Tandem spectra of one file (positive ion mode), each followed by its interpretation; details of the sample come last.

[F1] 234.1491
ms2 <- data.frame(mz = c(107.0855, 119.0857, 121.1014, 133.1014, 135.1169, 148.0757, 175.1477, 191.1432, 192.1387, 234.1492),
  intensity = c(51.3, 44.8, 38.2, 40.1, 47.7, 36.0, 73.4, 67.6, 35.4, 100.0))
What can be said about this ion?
Tentative composition C14H20NO2+. Confidence 0.82. Retention time: 155 s.
Peak formulas, by exact mass: 107.0855 C8H11+ (loss of C6H9NO2); 119.0857 C9H11+ (loss of C5H9NO2); 121.1014 C9H13+ (loss of C5H7NO2); 133.1014 C10H13+ (loss of C4H7NO2); 135.1169 C10H15+ (loss of C4H5NO2); 148.0757 C9H10NO+ (loss of C5H10O); 175.1477 C13H19+ (loss of CHNO2); 191.1432 C13H19O+ (loss of HNCO); 192.1387 C12H18NO+ (loss of C2H2O); 234.1492 C14H20NO2+ precursor

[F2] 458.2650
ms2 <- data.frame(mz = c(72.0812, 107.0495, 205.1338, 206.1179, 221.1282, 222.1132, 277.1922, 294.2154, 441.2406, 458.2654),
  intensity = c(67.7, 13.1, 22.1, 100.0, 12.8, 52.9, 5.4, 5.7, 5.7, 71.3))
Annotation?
C25H36N3O5+; most likely C25H35N3O5 as [M+H]+. No structure assigned. Likely class: Phenols. Confidence 0.98. Retention time: 156 s.
Peak formulas, by exact mass: 72.0812 C4H10N+; 107.0495 C7H7O+; 205.1338 C12H17N2O+; 206.1179 C12H16NO2+; 221.1282 C12H17N2O2+; 222.1132 C12H16NO3+; 277.1922 C16H25N2O2+ (loss of C9H11NO3); 441.2406 C25H33N2O5+ (loss of NH3); 458.2654 C25H36N3O5+ precursor
Possible structures for C25H35N3O5 [M+H]+ (probability): NCCCCN(CCCNC(=O)CCc1ccc(O)cc1)C(=O)CCc1ccc(O)c(O)c1 (in silico): 0.10; NCCCCN(CCCNC(=O)CCc1ccc(O)c(O)c1)C(=O)CCc1ccc(O)cc1 (in silico): 0.06; not listed: 0.84

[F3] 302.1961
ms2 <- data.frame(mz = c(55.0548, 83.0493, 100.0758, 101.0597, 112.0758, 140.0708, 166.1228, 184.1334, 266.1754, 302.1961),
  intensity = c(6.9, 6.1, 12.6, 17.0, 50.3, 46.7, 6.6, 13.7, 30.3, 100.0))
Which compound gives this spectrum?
C15H28NO5+; most likely C15H27NO5 as [M+H]+. No structure assigned. Likely class: Fatty Acyls. Confidence 0.93. Retention time: 158 s.
Peak formulas, by exact mass: 55.0548 C4H7+; 83.0493 C5H7O+; 100.0758 C5H10NO+; 101.0597 C5H9O2+; 112.0758 C6H10NO+ (loss of C9H18O4); 140.0708 C7H10NO2+ (loss of C8H18O3); 166.1228 C10H16NO+ (loss of C5H12O4); 184.1334 C10H18NO2+ (loss of C5H10O3); 266.1754 C15H24NO3+ (loss of 2 H2O); 302.1961 C15H28NO5+ precursor

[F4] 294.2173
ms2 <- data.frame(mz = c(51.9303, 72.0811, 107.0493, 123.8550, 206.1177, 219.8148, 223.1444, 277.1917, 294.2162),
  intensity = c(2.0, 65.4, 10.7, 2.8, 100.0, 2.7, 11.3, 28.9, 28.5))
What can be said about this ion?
C16H28N3O2+; most likely C16H27N3O2 as [M+H]+. No structure assigned. Likely class: Phenols. Confidence 0.99. Retention time: 167 s.
Peak formulas, by exact mass: 72.0811 C4H10N+; 107.0493 C7H7O+ (loss of C9H21N3O); 206.1177 C12H16NO2+ (loss of C4H12N2); 223.1444 C12H19N2O2+ (loss of C4H9N); 277.1917 C16H25N2O2+ (loss of NH3); 294.2162 C16H28N3O2+ precursor
Possible structures for C16H27N3O2 [M+H]+ (probability): NCCCCNCCCNC(=O)CCc1ccc(O)cc1 (in silico): 0.19; NCCCNCCCCNC(=O)CCc1ccc(O)cc1 (in silico): 0.05; not listed: 0.76

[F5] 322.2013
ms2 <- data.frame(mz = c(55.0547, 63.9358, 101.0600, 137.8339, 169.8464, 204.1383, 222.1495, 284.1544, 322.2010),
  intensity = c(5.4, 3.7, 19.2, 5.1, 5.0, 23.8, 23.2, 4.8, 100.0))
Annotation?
Ion formula C18H28NO4+; adduct and structure open. Confidence 1.00. Retention time: 169 s.
Peak formulas, by exact mass: 55.0547 C4H7+; 101.0600 C5H9O2+; 204.1383 C13H18NO+ (loss of C5H10O3); 222.1495 C13H20NO2+ (loss of C5H8O2); 322.2010 C18H28NO4+ precursor

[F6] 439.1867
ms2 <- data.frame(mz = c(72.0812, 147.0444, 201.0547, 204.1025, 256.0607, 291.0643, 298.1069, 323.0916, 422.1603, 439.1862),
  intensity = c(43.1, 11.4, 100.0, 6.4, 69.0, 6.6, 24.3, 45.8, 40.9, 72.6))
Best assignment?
Tentative composition C24H27N2O6+. Confidence 0.88. Retention time: 177 s.
Peak formulas, by exact mass: 72.0812 C4H10N+; 147.0444 C9H7O2+; 201.0547 C12H9O3+; 204.1025 C12H14NO2+; 256.0607 C14H10NO4+ (loss of C10H17NO2); 298.1069 C17H16NO4+ (loss of C7H11NO2); 323.0916 C19H15O5+ (loss of C5H12N2O); 422.1603 C24H24NO6+ (loss of NH3); 439.1862 C24H27N2O6+ precursor

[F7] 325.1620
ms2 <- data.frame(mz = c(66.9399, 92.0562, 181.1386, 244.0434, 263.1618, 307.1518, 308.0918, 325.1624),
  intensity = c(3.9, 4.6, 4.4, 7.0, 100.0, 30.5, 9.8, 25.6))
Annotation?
C15H26NaO6+; most likely C15H26O6 as [M+Na]+. No structure assigned. Confidence 0.96. Retention time: 178 s.
Peak formulas, by exact mass: 263.1618 C14H24NaO3+ (loss of CH2O3); 307.1518 C15H24NaO5+ (loss of H2O); 325.1624 C15H26NaO6+ precursor

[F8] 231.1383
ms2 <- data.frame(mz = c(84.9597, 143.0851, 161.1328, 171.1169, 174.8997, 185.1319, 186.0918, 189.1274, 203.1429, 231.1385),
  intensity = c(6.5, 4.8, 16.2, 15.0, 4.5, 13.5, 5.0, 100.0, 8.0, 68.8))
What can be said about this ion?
Ion formula C15H19O2+; adduct and structure open. Confidence 1.00. Retention time: 179 s.
Peak formulas, by exact mass: 143.0851 C11H11+ (loss of C4H8O2); 161.1328 C12H17+ (loss of C3H2O2); 171.1169 C13H15+ (loss of C2H4O2); 185.1319 C14H17+ (loss of CH2O2); 189.1274 C13H17O+ (loss of C2H2O); 203.1429 C14H19O+ (loss of CO); 231.1385 C15H19O2+ precursor

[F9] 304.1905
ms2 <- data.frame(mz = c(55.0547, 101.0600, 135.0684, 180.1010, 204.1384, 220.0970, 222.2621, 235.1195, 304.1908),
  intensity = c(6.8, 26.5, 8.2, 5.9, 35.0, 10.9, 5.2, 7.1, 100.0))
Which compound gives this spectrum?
Ion formula C18H26NO3+; adduct and structure open. Confidence 0.93. Retention time: 182 s.
Peak formulas, by exact mass: 55.0547 C4H7+; 101.0600 C5H9O2+; 135.0684 C8H9NO+•; 204.1384 C13H18NO+ (loss of C5H8O2); 220.0970 C12H14NO3+ (loss of C6H12); 304.1908 C18H26NO3+ precursor

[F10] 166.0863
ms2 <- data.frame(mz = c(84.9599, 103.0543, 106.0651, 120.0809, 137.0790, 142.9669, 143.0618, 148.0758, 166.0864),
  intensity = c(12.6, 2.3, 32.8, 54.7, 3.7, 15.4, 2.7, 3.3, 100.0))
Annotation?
C9H12NO2+; most likely C9H11NO2 as [M+H]+. No structure assigned. Confidence 0.90. Retention time: 187 s.
Peak formulas, by exact mass: 103.0543 C8H7+ (loss of CH5NO2); 106.0651 C7H8N+ (loss of C2H4O2); 120.0809 C8H10N+ (loss of CH2O2); 148.0758 C9H10NO+ (loss of H2O); 166.0864 C9H12NO2+ precursor
Possible structures for C9H11NO2 [M+H]+ (probability): 3-(4-Aminophenyl)propionic acid, Nc1ccc(CCC(=O)O)cc1: 0.42; 3-(3-aminophenyl)propanoic acid, Nc1cccc(CCC(=O)O)c1: 0.03; not listed: 0.55

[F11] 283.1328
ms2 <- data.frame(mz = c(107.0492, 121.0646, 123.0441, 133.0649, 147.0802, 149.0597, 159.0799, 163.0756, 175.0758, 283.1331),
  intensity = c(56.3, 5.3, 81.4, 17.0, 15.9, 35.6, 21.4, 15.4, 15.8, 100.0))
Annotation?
Ion formula C18H19O3+; adduct and structure open. Confidence 0.99. Retention time: 187 s.
Peak formulas, by exact mass: 107.0492 C7H7O+ (loss of C11H12O2); 121.0646 C8H9O+ (loss of C10H10O2); 123.0441 C7H7O2+ (loss of C11H12O); 133.0649 C9H9O+ (loss of C9H10O2); 147.0802 C10H11O+ (loss of C8H8O2); 149.0597 C9H9O2+ (loss of C9H10O); 159.0799 C11H11O+ (loss of C7H8O2); 163.0756 C10H11O2+ (loss of C8H8O); 175.0758 C11H11O2+ (loss of C7H8O); 283.1331 C18H19O3+ precursor

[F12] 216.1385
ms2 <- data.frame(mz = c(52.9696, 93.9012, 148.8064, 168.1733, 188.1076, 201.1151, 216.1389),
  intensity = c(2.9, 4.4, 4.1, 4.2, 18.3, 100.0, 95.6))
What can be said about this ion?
Ion formula C14H18NO+; adduct and structure open. Confidence 0.96. Retention time: 188 s.
Peak formulas, by exact mass: 188.1076 C12H14NO+ (loss of C2H4); 201.1151 C13H15NO+•; 216.1389 C14H18NO+ precursor

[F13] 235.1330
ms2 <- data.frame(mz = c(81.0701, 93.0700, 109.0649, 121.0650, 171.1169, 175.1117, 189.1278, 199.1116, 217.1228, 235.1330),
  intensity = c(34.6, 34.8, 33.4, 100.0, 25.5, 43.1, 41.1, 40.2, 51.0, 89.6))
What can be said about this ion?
Ion formula C14H19O3+; adduct and structure open. Confidence 1.00. Retention time: 194 s.
Peak formulas, by exact mass: 81.0701 C6H9+ (loss of C8H10O3); 93.0700 C7H9+ (loss of C7H10O3); 109.0649 C7H9O+ (loss of C7H10O2); 121.0650 C8H9O+ (loss of C6H10O2); 171.1169 C13H15+ (loss of CH2O2 + H2O); 175.1117 C12H15O+ (loss of C2H4O2); 189.1278 C13H17O+ (loss of CH2O2); 199.1116 C14H15O+ (loss of 2 H2O); 217.1228 C14H17O2+ (loss of H2O); 235.1330 C14H19O3+ precursor

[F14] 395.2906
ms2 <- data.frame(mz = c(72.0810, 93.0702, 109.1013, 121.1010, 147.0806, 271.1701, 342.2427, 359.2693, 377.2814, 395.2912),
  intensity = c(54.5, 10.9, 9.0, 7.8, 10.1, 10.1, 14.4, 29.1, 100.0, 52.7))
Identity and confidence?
C22H39N2O4+; most likely C22H38N2O4 as [M+H]+. No structure assigned. Confidence 0.91. Retention time: 205 s.
Peak formulas, by exact mass: 72.0810 C4H10N+; 93.0702 C7H9+; 109.1013 C8H13+; 121.1010 C9H13+; 147.0806 C10H11O+; 342.2427 C22H32NO2+ (loss of 2 H2O + NH3); 359.2693 C22H35N2O2+ (loss of 2 H2O); 377.2814 C22H37N2O3+ (loss of H2O); 395.2912 C22H39N2O4+ precursor

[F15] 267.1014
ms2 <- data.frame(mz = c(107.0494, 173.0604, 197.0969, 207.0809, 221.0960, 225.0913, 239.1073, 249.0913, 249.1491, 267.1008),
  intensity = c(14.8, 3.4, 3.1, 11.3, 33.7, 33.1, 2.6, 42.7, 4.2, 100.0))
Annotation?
Ion formula C17H15O3+; adduct and structure open. Confidence 1.00. Retention time: 205 s.
Peak formulas, by exact mass: 107.0494 C7H7O+ (loss of C10H8O2); 173.0604 C11H9O2+ (loss of C6H6O); 197.0969 C14H13O+ (loss of C3H2O2); 207.0809 C15H11O+ (loss of C2H4O2); 221.0960 C16H13O+ (loss of CH2O2); 225.0913 C15H13O2+ (loss of C2H2O); 239.1073 C16H15O2+ (loss of CO); 249.0913 C17H13O2+ (loss of H2O); 267.1008 C17H15O3+ precursor

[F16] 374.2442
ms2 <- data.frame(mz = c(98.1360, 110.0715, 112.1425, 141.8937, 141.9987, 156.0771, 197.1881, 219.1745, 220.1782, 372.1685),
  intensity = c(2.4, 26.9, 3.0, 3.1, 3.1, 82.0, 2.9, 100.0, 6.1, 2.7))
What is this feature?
C21H32N3O3+; most likely C21H31N3O3 as [M+H]+. No structure assigned. Likely class: Carboxylic acids and derivatives. Confidence 0.98. Retention time: 207 s.
Peak formulas, by exact mass: 110.0715 C5H8N3+; 156.0771 C6H10N3O2+; 219.1745 C15H23O+ (loss of C6H9N3O2)
Possible structures for C21H31N3O3 [M+H]+ (probability): CC(C)(C)c1cc(CNC(Cc2cnc[nH]2)C(=O)O)cc(C(C)(C)C)c1O (in silico): 0.20; not listed: 0.80

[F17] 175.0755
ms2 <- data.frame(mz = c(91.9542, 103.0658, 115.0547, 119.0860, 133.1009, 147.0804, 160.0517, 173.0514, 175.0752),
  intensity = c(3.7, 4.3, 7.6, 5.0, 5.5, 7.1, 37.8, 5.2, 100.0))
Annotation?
Ion formula C11H11O2+; adduct and structure open. Confidence 1.00. Retention time: 209 s.
Peak formulas, by exact mass: 115.0547 C9H7+ (loss of C2H4O2); 119.0860 C9H11+ (loss of C2O2); 147.0804 C10H11O+ (loss of CO); 160.0517 C10H8O2+•; 175.0752 C11H11O2+ precursor

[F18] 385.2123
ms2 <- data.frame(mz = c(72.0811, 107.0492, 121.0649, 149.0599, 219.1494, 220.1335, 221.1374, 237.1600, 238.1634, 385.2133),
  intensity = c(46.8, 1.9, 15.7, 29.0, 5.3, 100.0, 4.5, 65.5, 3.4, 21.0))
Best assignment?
Ion formula C22H29N2O4+; adduct and structure open. Confidence 0.98. Retention time: 211 s.
Peak formulas, by exact mass: 72.0811 C4H10N+; 121.0649 C8H9O+; 149.0599 C9H9O2+; 219.1494 C13H19N2O+ (loss of C9H10O3); 220.1335 C13H18NO2+ (loss of C9H11NO2); 237.1600 C13H21N2O2+ (loss of C9H8O2); 385.2133 C22H29N2O4+ precursor

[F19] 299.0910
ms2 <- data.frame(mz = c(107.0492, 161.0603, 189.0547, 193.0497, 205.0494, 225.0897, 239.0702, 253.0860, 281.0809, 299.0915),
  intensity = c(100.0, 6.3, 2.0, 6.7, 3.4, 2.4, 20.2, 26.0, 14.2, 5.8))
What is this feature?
Ion formula C17H15O5+; adduct and structure open. Confidence 1.00. Retention time: 211 s.
Peak formulas, by exact mass: 107.0492 C7H7O+ (loss of C10H8O4); 161.0603 C10H9O2+ (loss of C7H6O3); 193.0497 C10H9O4+ (loss of C7H6O); 239.0702 C15H11O3+ (loss of C2H4O2); 253.0860 C16H13O3+ (loss of CH2O2); 281.0809 C17H13O4+ (loss of H2O); 299.0915 C17H15O5+ precursor

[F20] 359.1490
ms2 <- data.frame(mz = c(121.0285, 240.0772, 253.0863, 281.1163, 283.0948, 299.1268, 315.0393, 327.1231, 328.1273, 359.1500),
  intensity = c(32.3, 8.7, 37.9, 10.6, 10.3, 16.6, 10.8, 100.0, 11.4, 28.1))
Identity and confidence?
Ion formula C20H23O6+; adduct and structure open. Confidence 0.98. Retention time: 228 s.
Peak formulas, by exact mass: 121.0285 C7H5O2+; 253.0863 C16H13O3+ (loss of C4H10O3); 327.1231 C19H19O5+ (loss of CH4O); 359.1500 C20H23O6+ precursor

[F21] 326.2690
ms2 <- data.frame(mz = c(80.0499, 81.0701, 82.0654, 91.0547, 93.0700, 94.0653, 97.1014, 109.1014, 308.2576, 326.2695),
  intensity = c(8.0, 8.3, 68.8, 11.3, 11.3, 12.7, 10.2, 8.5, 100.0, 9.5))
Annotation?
Ion formula C19H36NO3+; adduct and structure open. Confidence 0.99. Retention time: 233 s.
Peak formulas, by exact mass: 80.0499 C5H6N+; 81.0701 C6H9+; 82.0654 C5H8N+; 91.0547 C7H7+; 93.0700 C7H9+; 94.0653 C6H8N+; 97.1014 C7H13+; 109.1014 C8H13+; 308.2576 C19H34NO2+ (loss of H2O); 326.2695 C19H36NO3+ precursor

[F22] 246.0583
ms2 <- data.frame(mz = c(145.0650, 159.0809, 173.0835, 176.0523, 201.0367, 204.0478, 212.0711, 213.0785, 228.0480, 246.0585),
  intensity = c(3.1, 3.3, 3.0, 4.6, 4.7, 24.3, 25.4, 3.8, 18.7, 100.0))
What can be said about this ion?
C13H12NO2S+; most likely C13H11NO2S as [M+H]+. No structure assigned. Confidence 1.00. Retention time: 234 s.
Peak formulas, by exact mass: 145.0650 C10H9O+ (loss of C3H3NOS); 159.0809 C11H11O+ (loss of C2HNOS); 173.0835 C11H11NO+•; 176.0523 C10H10NS+ (loss of C3H2O2); 201.0367 C12H9OS+ (loss of CH3NO); 204.0478 C11H10NOS+ (loss of C2H2O); 212.0711 C13H10NO2+ (loss of H2S); 213.0785 C13H11NO2+•; 228.0480 C13H10NOS+ (loss of H2O); 246.0585 C13H12NO2S+ precursor

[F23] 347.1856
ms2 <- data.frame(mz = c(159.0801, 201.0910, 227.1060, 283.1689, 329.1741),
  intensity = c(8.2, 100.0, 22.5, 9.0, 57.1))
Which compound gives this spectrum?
Ion formula C20H27O5+; adduct and structure open. Likely class: Prenol lipids. Confidence 1.00. Retention time: 237 s.
Peak formulas, by exact mass: 159.0801 C11H11O+ (loss of C9H16O4); 201.0910 C13H13O2+ (loss of C7H14O3); 227.1060 C15H15O2+ (loss of C5H12O3); 283.1689 C19H23O2+ (loss of CH2O2 + H2O); 329.1741 C20H25O4+ (loss of H2O)

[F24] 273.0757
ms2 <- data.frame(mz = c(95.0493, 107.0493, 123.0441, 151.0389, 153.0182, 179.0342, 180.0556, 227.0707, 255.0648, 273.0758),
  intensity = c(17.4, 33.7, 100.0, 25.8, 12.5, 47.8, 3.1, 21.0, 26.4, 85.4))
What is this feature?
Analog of Dihydrodaidzein (O=C1c2ccc(O)cc2OCC1c1ccc(O)cc1); mass difference +15.9949, +O. Ion C15H13O5+, neutral C15H12O5. Suggests an extra oxygen (hydroxylated or oxidized form). The formula is firmer than the structure. Retention time: 241 s.
Peak formulas, by exact mass: 95.0493 C6H7O+ (loss of C9H6O4); 107.0493 C7H7O+ (loss of C8H6O4); 123.0441 C7H7O2+ (loss of C8H6O3); 151.0389 C8H7O3+ (loss of C7H6O2); 153.0182 C7H5O4+ (loss of C8H8O); 179.0342 C9H7O4+ (loss of C6H6O); 227.0707 C14H11O3+ (loss of CH2O2); 255.0648 C15H11O4+ (loss of H2O); 273.0758 C15H13O5+ precursor

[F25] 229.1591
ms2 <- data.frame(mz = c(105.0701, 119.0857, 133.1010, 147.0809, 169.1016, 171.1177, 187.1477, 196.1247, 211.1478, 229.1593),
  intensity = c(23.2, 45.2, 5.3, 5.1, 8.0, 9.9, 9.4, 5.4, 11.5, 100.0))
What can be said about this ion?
Ion formula C16H21O+; adduct and structure open. Confidence 1.00. Retention time: 246 s.
Peak formulas, by exact mass: 105.0701 C8H9+ (loss of C8H12O); 119.0857 C9H11+ (loss of C7H10O); 133.1010 C10H13+ (loss of C6H8O); 147.0809 C10H11O+ (loss of C6H10); 169.1016 C13H13+ (loss of C3H8O); 171.1177 C13H15+ (loss of C3H6O); 187.1477 C14H19+ (loss of C2H2O); 196.1247 C15H16+•; 211.1478 C16H19+ (loss of H2O); 229.1593 C16H21O+ precursor

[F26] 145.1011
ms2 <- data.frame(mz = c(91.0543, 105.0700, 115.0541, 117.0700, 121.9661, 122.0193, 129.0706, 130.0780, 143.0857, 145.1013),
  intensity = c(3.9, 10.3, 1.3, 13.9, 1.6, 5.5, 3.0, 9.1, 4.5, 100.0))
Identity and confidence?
Ion formula C11H13+; adduct and structure open. Confidence 1.00. Retention time: 256 s.
Peak formulas, by exact mass: 91.0543 C7H7+ (loss of C4H6); 105.0700 C8H9+ (loss of C3H4); 115.0541 C9H7+ (loss of C2H6); 117.0700 C9H9+ (loss of C2H4); 129.0706 C10H9+ (loss of CH4); 130.0780 C10H10+•; 145.1013 C11H13+ precursor

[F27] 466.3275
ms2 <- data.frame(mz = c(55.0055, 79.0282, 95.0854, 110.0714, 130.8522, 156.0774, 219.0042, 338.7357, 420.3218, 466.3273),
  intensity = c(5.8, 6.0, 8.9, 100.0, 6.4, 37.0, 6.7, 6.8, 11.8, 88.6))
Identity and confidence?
C25H44N3O5+; most likely C25H43N3O5 as [M+H]+. No structure assigned. Likely class: Carboxylic acids and derivatives. Confidence 0.95. Retention time: 269 s.
Peak formulas, by exact mass: 79.0282 C4H3N2+; 95.0854 C7H11+; 110.0714 C5H8N3+; 156.0774 C6H10N3O2+; 420.3218 C24H42N3O3+ (loss of CH2O2); 466.3273 C25H44N3O5+ precursor
Possible structures for C25H43N3O5 [M+H]+ (probability): O=C(O)CCCCCCCCCCCCCCCCCC(=O)NC(Cc1cnc[nH]1)C(=O)O (in silico): 0.20; not listed: 0.80

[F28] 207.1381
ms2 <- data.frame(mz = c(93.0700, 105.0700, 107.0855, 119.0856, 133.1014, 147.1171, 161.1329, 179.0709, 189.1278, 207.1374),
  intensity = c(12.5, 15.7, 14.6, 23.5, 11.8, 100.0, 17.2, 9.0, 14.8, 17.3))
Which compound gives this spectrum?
Ion formula C13H19O2+; adduct and structure open. Confidence 1.00. Retention time: 271 s.
Peak formulas, by exact mass: 93.0700 C7H9+ (loss of C6H10O2); 105.0700 C8H9+ (loss of C5H10O2); 107.0855 C8H11+ (loss of C5H8O2); 119.0856 C9H11+ (loss of C4H8O2); 133.1014 C10H13+ (loss of C3H6O2); 147.1171 C11H15+ (loss of C2H4O2); 161.1329 C12H17+ (loss of CH2O2); 189.1278 C13H17O+ (loss of H2O); 207.1374 C13H19O2+ precursor

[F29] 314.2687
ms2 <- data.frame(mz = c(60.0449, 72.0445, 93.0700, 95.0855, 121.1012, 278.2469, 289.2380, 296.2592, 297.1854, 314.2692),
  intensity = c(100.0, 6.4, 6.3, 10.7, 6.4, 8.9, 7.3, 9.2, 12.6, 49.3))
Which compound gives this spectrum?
Ion formula C18H36NO3+; adduct and structure open. Confidence 1.00. Retention time: 274 s.
Peak formulas, by exact mass: 60.0449 C2H6NO+; 72.0445 C3H6NO+; 93.0700 C7H9+; 95.0855 C7H11+; 121.1012 C9H13+ (loss of C9H23NO3); 296.2592 C18H34NO2+ (loss of H2O); 314.2692 C18H36NO3+ precursor

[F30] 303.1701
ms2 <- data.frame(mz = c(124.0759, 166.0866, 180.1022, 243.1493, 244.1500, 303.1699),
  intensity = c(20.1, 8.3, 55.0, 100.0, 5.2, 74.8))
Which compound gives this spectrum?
C17H23N2O3+; most likely C17H22N2O3 as [M+H]+. No structure assigned. Likely class: Tetrapyrroles and derivatives. Confidence 0.91. Retention time: 275 s.
Peak formulas, by exact mass: 124.0759 C7H10NO+ (loss of C10H13NO2); 166.0866 C9H12NO2+ (loss of C8H11NO); 180.1022 C10H14NO2+ (loss of C7H9NO); 243.1493 C15H19N2O+ (loss of C2H4O2); 303.1699 C17H23N2O3+ precursor
Possible structures for C17H22N2O3 [M+H]+ (probability): CCC1=C(C)C(=O)NC1=Cc1[nH]c(C)c(CCC(=O)O)c1C: 0.17; CCC1=C(C)C(=O)NC1=Cc1[nH]c(C)c(CC(=O)OC)c1C: 0.04; C=CC1=C(C)C(Cc2[nH]cc(CCC(=O)OC)c2C)NC1=O: 0.04; not listed: 0.75

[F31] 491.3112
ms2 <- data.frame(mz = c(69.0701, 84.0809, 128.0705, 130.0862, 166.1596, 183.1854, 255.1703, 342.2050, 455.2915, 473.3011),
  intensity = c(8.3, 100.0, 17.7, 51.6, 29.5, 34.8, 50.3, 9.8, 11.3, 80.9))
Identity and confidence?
Tentative composition C27H43N2O6+. Confidence 0.77. Retention time: 278 s.
Peak formulas, by exact mass: 69.0701 C5H9+; 84.0809 C5H10N+; 128.0705 C6H10NO2+; 130.0862 C6H12NO2+; 166.1596 C11H20N+; 183.1854 C11H23N2+; 255.1703 C13H23N2O3+; 455.2915 C27H39N2O4+ (loss of 2 H2O); 473.3011 C27H41N2O5+ (loss of H2O)

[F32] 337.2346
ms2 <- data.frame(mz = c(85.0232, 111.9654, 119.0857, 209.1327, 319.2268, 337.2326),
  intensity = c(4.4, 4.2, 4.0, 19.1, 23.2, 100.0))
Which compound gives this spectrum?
Unknown. Retention time: 290 s.

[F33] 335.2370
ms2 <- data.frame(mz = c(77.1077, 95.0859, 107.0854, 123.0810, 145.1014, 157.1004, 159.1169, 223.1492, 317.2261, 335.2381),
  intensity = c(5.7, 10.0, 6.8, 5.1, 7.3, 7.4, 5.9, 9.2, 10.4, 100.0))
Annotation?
Ion formula C24H31O+; adduct and structure open. Confidence 0.94. Retention time: 294 s.
Peak formulas, by exact mass: 95.0859 C7H11+; 107.0854 C8H11+; 123.0810 C8H11O+; 145.1014 C11H13+ (loss of C13H18O); 157.1004 C12H13+ (loss of C12H18O); 159.1169 C12H15+ (loss of C12H16O); 223.1492 C17H19+ (loss of C7H12O); 317.2261 C24H29+ (loss of H2O); 335.2381 C24H31O+ precursor

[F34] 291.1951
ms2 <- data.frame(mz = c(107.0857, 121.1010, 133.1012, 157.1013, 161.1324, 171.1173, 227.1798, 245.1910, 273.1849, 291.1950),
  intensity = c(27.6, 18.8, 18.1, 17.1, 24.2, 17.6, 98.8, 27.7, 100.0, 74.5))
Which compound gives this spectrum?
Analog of Haageanolide (C=C1C(=O)OC2C=C(C)CCC=C(C)C(O)CC12); mass difference +42.0470, +C3H6. Likely C18H26O3, observed as [M+H]+. Treat the relationship as a lead only. Retention time: 301 s.
Peak formulas, by exact mass: 107.0857 C8H11+ (loss of C10H16O3); 121.1010 C9H13+ (loss of C9H14O3); 133.1012 C10H13+ (loss of C8H14O3); 157.1013 C12H13+ (loss of C6H14O3); 161.1324 C12H17+ (loss of C6H10O3); 227.1798 C17H23+ (loss of CH2O2 + H2O); 245.1910 C17H25O+ (loss of CH2O2); 273.1849 C18H25O2+ (loss of H2O); 291.1950 C18H27O3+ precursor

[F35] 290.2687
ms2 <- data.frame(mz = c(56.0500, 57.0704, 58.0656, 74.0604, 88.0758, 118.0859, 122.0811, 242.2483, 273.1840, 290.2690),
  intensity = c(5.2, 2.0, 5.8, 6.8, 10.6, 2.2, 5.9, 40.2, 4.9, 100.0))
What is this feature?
Ion formula C16H36NO3+; adduct and structure open. Confidence 0.99. Retention time: 304 s.
Peak formulas, by exact mass: 56.0500 C3H6N+; 57.0704 C4H9+; 58.0656 C3H8N+; 74.0604 C3H8NO+; 88.0758 C4H10NO+; 118.0859 C5H12NO2+ (loss of C11H24O); 122.0811 C4H12NO3+ (loss of C12H24); 242.2483 C15H32NO+ (loss of CH4O2); 290.2690 C16H36NO3+ precursor

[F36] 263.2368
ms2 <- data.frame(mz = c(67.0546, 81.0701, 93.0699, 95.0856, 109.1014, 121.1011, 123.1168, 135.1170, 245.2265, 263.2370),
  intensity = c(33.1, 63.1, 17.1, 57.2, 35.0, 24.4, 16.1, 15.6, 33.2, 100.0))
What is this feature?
Ion formula C18H31O+; adduct and structure open. Likely class: Fatty Acyls. Confidence 1.00. Retention time: 308 s.
Peak formulas, by exact mass: 67.0546 C5H7+ (loss of C13H24O); 81.0701 C6H9+ (loss of C12H22O); 93.0699 C7H9+ (loss of C11H22O); 95.0856 C7H11+ (loss of C11H20O); 109.1014 C8H13+ (loss of C10H18O); 121.1011 C9H13+ (loss of C9H18O); 123.1168 C9H15+ (loss of C9H16O); 135.1170 C10H15+ (loss of C8H16O); 245.2265 C18H29+ (loss of H2O); 263.2370 C18H31O+ precursor

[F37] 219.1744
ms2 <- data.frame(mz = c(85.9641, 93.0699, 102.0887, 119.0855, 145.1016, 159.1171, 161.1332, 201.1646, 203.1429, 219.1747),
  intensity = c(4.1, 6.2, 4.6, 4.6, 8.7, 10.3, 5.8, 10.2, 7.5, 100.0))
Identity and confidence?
Ion formula C15H23O+; adduct and structure open. Confidence 1.00. Retention time: 312 s.
Peak formulas, by exact mass: 93.0699 C7H9+ (loss of C8H14O); 119.0855 C9H11+ (loss of C6H12O); 145.1016 C11H13+ (loss of C4H10O); 159.1171 C12H15+ (loss of C3H8O); 161.1332 C12H17+ (loss of C3H6O); 201.1646 C15H21+ (loss of H2O); 203.1429 C14H19O+ (loss of CH4); 219.1747 C15H23O+ precursor

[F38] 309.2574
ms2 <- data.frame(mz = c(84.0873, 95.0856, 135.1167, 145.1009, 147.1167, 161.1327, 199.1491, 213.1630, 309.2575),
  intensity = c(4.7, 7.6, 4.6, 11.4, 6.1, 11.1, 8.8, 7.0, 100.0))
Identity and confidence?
Ion formula C23H33+; adduct and structure open. Confidence 0.98. Retention time: 312 s.
Peak formulas, by exact mass: 95.0856 C7H11+; 135.1167 C10H15+ (loss of C13H18); 145.1009 C11H13+ (loss of C12H20); 147.1167 C11H15+ (loss of C12H18); 161.1327 C12H17+ (loss of C11H16); 199.1491 C15H19+ (loss of C8H14); 309.2575 C23H33+ precursor

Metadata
Sample origin: Mus musculus
Acquired on: Q Exactive
Sample: social defeat: SHC; time: day 62; latitude and longitude as deposited: 40.10 N, 107.25 W; strain: C57BL/6N; treatment: heat-killed Mycobacterium vaccae immunization (vs vehicle); setting: chronic disruption of rhythms; material: feces; method: C18 reverse phase, positive mode, Q Exactive
Project: ONR Primary - Stool
Tags: GNPS, stool, sleep, metabolomics
Repository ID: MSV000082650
